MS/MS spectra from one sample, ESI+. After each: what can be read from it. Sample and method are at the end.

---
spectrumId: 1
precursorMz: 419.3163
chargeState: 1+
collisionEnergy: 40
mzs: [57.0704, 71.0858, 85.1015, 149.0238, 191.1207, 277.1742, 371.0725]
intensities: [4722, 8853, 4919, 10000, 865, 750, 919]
assignment: ["C4H9+", "C5H11+", "C6H13+", "C8H5O3+", null, null, null]
-> Composition C26H43O4+; not identified further. Eluted at 252 s.

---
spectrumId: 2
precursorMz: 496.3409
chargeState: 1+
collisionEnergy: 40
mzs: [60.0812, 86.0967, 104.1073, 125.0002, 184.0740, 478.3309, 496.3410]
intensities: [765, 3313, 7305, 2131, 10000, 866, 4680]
assignment: ["C3H10N+", "C5H12N+", "C5H14NO+", "C2H6O4P+", "C5H15NO4P+", "C24H49NO6P+ loss of H2O", "C24H51NO7P+ precursor"]
-> Lipid: LPC 16:0 (C24H50NO7P, [M+H]+). The spectrum gives chain length, not branching or attachment site. Eluted at 252 s.

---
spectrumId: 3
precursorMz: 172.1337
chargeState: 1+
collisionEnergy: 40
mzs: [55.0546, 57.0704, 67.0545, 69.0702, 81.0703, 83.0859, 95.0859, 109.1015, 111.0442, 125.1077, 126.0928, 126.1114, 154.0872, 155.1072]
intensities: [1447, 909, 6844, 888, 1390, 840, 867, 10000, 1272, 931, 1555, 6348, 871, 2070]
assignment: ["C4H7+", "C4H9+", "C5H7+", "C5H9+", "C6H9+ loss of C3H9NO2", "C6H11+ loss of C3H7NO2", "C7H11+ loss of C2H7NO2", "C8H13+ loss of CH5NO2", null, null, null, null, null, "C9H15O2+ loss of NH3"]
-> Composition C9H18NO2+; not identified further. Eluted at 251 s.

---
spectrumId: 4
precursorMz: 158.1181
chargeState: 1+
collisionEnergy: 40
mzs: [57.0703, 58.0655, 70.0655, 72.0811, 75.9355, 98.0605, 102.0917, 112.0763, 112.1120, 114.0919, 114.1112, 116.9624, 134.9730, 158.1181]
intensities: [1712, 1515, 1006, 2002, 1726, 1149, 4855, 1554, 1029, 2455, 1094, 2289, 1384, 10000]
assignment: ["C4H9+", "C3H8N+", "C4H8N+ loss of C4H8O2", "C4H10N+ loss of C4H6O2", null, "C5H8NO+ loss of C3H8O", "C5H12NO+ loss of C3H4O", "C6H10NO+ loss of C2H6O", "C7H14N+ loss of CH2O2", "C6H12NO+ loss of C2H4O", null, null, null, "C8H16NO2+ precursor"]
-> Composition C8H16NO2+; not identified further. Eluted at 250 s.

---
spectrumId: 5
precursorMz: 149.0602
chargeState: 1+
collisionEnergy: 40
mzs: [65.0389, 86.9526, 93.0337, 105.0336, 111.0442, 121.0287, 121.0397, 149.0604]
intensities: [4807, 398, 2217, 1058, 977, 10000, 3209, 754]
assignment: ["C5H5+ loss of C4H4O2", null, "C6H5O+ loss of C3H4O", "C7H5O+ loss of C2H4O", "C6H7O2+ loss of C3H2", "C7H5O2+ loss of C2H4", null, "C9H9O2+ precursor"]
-> Composition C9H9O2+; not identified further. Eluted at 253 s.
Chance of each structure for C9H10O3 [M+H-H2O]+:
- 0.20 Ethyl salicylate, CCOC(=O)c1ccccc1O
- 0.03 2-Ethoxybenzoic acid, CCOc1ccccc1C(=O)O
- 0.77 not listed

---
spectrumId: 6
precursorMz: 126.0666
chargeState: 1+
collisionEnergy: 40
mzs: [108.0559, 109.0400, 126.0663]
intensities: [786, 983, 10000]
assignment: ["C5H6N3+ loss of H2O", "C5H5N2O+ loss of NH3", "C5H8N3O+ precursor"]
-> Likely formula C5H7N3O ([M+H]+, ion C5H8N3O+). Eluted at 250 s.
Chance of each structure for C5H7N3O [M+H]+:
- 0.30 5-methylcytosine, Cc1cnc(=O)[nH]c1N
- 0.70 not listed

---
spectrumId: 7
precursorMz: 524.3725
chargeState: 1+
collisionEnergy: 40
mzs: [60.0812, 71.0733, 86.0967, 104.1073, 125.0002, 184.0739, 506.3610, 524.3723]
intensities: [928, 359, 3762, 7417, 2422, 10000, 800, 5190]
assignment: ["C3H10N+", null, "C5H12N+", "C5H14NO+", "C2H6O4P+", "C5H15NO4P+", "C26H53NO6P+ loss of H2O", "C26H55NO7P+ precursor"]
-> [M+H]+ of LPC 18:0, C26H54NO7P (rule-based lipid annotation). Eluted at 251 s.

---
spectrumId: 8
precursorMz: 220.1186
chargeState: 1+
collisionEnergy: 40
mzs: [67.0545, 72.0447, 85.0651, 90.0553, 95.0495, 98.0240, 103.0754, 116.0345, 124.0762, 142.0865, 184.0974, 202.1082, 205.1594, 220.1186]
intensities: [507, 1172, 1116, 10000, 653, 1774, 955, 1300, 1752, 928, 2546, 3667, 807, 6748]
assignment: ["C5H7+", "C3H6NO+", "C5H9O+", "C3H8NO2+", "C6H7O+", "C4H4NO2+", "C5H11O2+ (piece *C(O)C(C)(C)CO)", "C4H6NO3+ (piece *C(=O)NCCC(=O)O)", "C7H10NO+ loss of C2H8O4", "C7H12NO2+ loss of C2H6O3", "C9H14NO3+ loss of 2 H2O", "C9H16NO4+ loss of H2O", null, "C9H18NO5+ precursor"]
-> Putatively pantothenic acid (C9H17NO5, [M+H]+): C(O)(C(=O)NCCC(=O)O)C(C)(C)CO. Eluted at 251 s.

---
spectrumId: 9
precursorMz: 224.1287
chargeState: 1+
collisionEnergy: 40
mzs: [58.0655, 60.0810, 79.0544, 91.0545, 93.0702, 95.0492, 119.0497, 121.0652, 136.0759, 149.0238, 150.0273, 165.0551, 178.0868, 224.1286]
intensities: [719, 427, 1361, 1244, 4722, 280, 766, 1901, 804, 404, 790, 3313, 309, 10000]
assignment: ["C3H8N+", "C3H10N+", "C6H7+", "C7H7+", "C7H9+", "C6H7O+", "C8H7O+", "C8H9O+", "C8H10NO+ loss of C4H8O2", null, null, "C9H9O3+ loss of C3H9N", "C10H12NO2+ loss of C2H6O", "C12H18NO3+ precursor"]
-> Composition C12H18NO3+; not identified further. Eluted at 250 s.
Chance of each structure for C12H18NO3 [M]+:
- 0.10 tyrosine betaine, C[N+](C)(C)C(Cc1ccc(O)cc1)C(=O)O
- 0.05 C[N+](C)(C)CC(OC(=O)O)c1ccccc1 (in silico)
- 0.85 not listed

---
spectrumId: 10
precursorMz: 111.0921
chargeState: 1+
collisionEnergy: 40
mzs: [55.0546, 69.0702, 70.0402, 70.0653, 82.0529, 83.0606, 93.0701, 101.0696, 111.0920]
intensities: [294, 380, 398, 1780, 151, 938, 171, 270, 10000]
assignment: ["C4H7+ loss of C2H4N2", "C5H9+ loss of CH2N2", null, "C4H8N+ loss of C2H3N", null, "C4H7N2+ loss of C2H4", null, null, "C6H11N2+ precursor"]
-> Composition C6H11N2+; not identified further. Eluted at 251 s.

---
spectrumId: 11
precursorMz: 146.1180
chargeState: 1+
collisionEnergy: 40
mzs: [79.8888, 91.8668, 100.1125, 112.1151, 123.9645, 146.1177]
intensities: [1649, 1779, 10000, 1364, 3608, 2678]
assignment: [null, null, "C6H14N+ loss of CH2O2", null, null, "C7H16NO2+ precursor"]
-> Composition C7H16NO2+; not identified further. Eluted at 252 s.

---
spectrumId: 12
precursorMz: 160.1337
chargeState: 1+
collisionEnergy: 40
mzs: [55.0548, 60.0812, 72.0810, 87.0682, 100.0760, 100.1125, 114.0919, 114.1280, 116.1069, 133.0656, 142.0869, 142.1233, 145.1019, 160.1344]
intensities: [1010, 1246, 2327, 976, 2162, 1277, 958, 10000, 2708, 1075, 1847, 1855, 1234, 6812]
assignment: ["C4H7+", "C3H10N+", "C4H10N+ loss of C4H8O2", null, "C5H10NO+ loss of C3H8O", "C6H14N+ loss of C2H4O2", "C6H12NO+ loss of C2H6O", "C7H16N+ loss of CH2O2", "C6H14NO+ loss of C2H4O", null, null, "C8H16NO+ loss of H2O", null, "C8H18NO2+ precursor"]
-> Composition C8H18NO2+; not identified further. Class: Carboxylic acids and derivatives. Eluted at 253 s.

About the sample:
Acquired on: Thermo Q Exactive HF-X Orbitrap
Study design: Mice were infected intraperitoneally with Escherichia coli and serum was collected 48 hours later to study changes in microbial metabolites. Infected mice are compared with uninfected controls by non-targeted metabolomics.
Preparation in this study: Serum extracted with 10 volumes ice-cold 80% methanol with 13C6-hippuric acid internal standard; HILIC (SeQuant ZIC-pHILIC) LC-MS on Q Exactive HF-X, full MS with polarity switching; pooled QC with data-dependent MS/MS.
Sample metadata: run type: pooled QC; method: positive ion data-dependent MS/MS; material: Blood (serum); chromatography: HILIC; SeQuant ZIC- pHILIC (150 x 2.1mm,5um)
Study: Aromatic Microbial Metabolite Hippuric Acid Potentiates Pro-Inflammatory Responses in Macrophages through TLR-MyD88 Signaling and Lipid Remodeling - Non-targeted metabolomics of C57BL/6 mice infected with Escherichia coli
